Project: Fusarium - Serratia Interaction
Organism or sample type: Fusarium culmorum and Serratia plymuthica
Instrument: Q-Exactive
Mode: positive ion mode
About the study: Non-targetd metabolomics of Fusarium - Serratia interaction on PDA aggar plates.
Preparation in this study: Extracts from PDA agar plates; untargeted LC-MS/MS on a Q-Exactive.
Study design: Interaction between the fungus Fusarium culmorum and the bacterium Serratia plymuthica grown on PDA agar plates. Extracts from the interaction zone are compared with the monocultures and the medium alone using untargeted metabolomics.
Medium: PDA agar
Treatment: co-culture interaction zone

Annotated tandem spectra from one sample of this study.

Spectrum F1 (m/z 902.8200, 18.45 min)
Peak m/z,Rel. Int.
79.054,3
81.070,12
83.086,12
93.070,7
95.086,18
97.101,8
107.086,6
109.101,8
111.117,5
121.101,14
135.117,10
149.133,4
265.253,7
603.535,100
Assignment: [M+NH4]+ of TG 54:3, C57H104O6 (rule-based lipid annotation).
Fragment ions: 603.535: C39H71O4+; 265.253: C18H33O+; 149.133: C11H17+; 135.117: C10H15+; 121.101: C9H13+; 111.117: C8H15+; 109.101: C8H13+; 107.086: C8H11+; 97.101: C7H13+; 95.086: C7H11+; 93.070: C7H9+; 83.086: C6H11+; 81.070: C6H9+

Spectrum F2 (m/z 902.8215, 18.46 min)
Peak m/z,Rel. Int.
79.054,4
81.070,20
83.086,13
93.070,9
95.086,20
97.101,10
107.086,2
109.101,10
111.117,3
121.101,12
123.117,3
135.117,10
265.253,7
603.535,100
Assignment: [M+NH4]+ of TG 54:3, C57H104O6 (rule-based lipid annotation).
Fragment ions: 603.535: C39H71O4+; 265.253: C18H33O+; 135.117: C10H15+; 121.101: C9H13+; 109.101: C8H13+; 97.101: C7H13+; 95.086: C7H11+; 93.070: C7H9+; 83.086: C6H11+; 81.070: C6H9+; 79.054: C6H7+

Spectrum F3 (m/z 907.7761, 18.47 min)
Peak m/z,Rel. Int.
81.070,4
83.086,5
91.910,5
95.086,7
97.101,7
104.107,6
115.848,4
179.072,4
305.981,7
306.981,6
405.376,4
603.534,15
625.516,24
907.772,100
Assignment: Best ion formula, uncertain: C57H104NaO6+.
Fragment ions: 907.772: C57H104NaO6+ precursor; 625.516: C39H70NaO4+; 97.101: C7H13+; 95.086: C7H11+; 83.086: C6H11+; 81.070: C6H9+

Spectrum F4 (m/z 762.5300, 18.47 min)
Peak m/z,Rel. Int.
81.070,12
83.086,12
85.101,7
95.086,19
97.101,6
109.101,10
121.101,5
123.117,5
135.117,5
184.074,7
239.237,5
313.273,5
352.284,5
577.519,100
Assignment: phosphatidylserine; PS 34:1; C40H76NO10P; [M+H]+.
Fragment ions: 577.519: C37H69O4+; 352.284: C21H38NO3+; 313.273: C19H37O3+; 239.237: C16H31O+; 135.117: C10H15+; 123.117: C9H15+; 121.101: C9H13+; 109.101: C8H13+; 97.101: C7H13+; 95.086: C7H11+; 85.101: C6H13+; 83.086: C6H11+; 81.070: C6H9+

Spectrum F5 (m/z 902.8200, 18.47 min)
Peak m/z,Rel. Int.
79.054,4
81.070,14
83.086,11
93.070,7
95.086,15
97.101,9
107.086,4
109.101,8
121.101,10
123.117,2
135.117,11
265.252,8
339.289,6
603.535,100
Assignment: triacylglycerol; TG 54:3; C57H104O6; [M+NH4]+.
Fragment ions: 603.535: C39H71O4+; 339.289: C21H39O3+; 265.252: C18H33O+; 135.117: C10H15+; 121.101: C9H13+; 109.101: C8H13+; 97.101: C7H13+; 95.086: C7H11+; 93.070: C7H9+; 83.086: C6H11+; 81.070: C6H9+

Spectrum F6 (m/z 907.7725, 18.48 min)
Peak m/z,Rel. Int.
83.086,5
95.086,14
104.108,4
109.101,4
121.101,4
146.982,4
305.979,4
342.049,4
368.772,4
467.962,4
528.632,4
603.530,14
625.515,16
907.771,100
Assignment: Best ion formula, uncertain: C57H104NaO6+.
Fragment ions: 907.771: C57H104NaO6+ precursor; 625.515: C39H70NaO4+; 603.530: C37H72NaO4+; 121.101: C9H13+; 109.101: C8H13+; 95.086: C7H11+; 83.086: C6H11+

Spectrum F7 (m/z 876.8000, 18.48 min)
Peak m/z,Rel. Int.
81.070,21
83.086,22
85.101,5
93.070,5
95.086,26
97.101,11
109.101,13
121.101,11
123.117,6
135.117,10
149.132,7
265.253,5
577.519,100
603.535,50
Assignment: Level 3: TG 52:2 | C55H102O6 | [M+NH4]+.
Fragment ions: 603.535: C39H71O4+; 577.519: C37H69O4+; 265.253: C18H33O+; 149.132: C11H17+; 135.117: C10H15+; 123.117: C9H15+; 121.101: C9H13+; 109.101: C8H13+; 97.101: C7H13+; 95.086: C7H11+; 93.070: C7H9+; 85.101: C6H13+; 83.086: C6H11+; 81.070: C6H9+

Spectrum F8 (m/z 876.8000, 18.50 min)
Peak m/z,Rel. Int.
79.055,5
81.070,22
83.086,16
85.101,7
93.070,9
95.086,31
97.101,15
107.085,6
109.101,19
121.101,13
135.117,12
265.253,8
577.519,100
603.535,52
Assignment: triacylglycerol; TG 52:2; C55H102O6; [M+NH4]+. Only the total of carbons and double bonds is known.
Fragment ions: 603.535: C39H71O4+; 577.519: C37H69O4+; 265.253: C18H33O+; 135.117: C10H15+; 121.101: C9H13+; 109.101: C8H13+; 107.085: C8H11+; 97.101: C7H13+; 95.086: C7H11+; 93.070: C7H9+; 85.101: C6H13+; 83.086: C6H11+; 81.070: C6H9+; 79.055: C6H7+

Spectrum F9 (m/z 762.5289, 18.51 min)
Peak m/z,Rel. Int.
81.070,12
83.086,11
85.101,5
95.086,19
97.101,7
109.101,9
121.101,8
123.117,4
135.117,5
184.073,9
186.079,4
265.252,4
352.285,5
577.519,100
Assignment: Level 3: PS 34:1 | C40H76NO10P | [M+H]+.
Fragment ions: 577.519: C37H69O4+; 352.285: C21H38NO3+; 265.252: C18H33O+; 135.117: C10H15+; 121.101: C9H13+; 109.101: C8H13+; 97.101: C7H13+; 95.086: C7H11+; 85.101: C6H13+; 83.086: C6H11+; 81.070: C6H9+

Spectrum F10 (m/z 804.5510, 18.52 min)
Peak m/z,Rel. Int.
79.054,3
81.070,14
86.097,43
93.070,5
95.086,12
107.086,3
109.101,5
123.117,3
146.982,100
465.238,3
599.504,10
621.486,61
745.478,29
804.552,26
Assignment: Composition C44H80NNaO8P+; not identified further. Likely class: Glycerophospholipids.
Fragment ions: 804.552: C44H80NNaO8P+ precursor; 745.478: C41H71NaO8P+; 146.982: C2H5NaO4P+; 109.101: C8H13+; 95.086: C7H11+; 93.070: C7H9+; 86.097: C5H12N+; 81.070: C6H9+

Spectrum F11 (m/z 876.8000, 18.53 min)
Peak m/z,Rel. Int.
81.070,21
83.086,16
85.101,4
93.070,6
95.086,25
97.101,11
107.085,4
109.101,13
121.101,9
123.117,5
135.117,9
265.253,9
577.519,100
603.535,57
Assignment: triacylglycerol; TG 52:2; C55H102O6; [M+NH4]+. Sum composition; the individual chains are not resolved.
Fragment ions: 603.535: C39H71O4+; 577.519: C37H69O4+; 265.253: C18H33O+; 135.117: C10H15+; 123.117: C9H15+; 121.101: C9H13+; 109.101: C8H13+; 107.085: C8H11+; 97.101: C7H13+; 95.086: C7H11+; 93.070: C7H9+; 83.086: C6H11+; 81.070: C6H9+

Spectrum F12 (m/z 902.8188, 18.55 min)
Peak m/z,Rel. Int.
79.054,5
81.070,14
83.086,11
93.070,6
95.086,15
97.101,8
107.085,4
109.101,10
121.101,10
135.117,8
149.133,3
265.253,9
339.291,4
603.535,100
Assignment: [M+NH4]+ of TG 54:3, C57H104O6 (rule-based lipid annotation).
Fragment ions: 603.535: C39H71O4+; 265.253: C18H33O+; 135.117: C10H15+; 121.101: C9H13+; 109.101: C8H13+; 97.101: C7H13+; 95.086: C7H11+; 93.070: C7H9+; 83.086: C6H11+; 81.070: C6H9+; 79.054: C6H7+
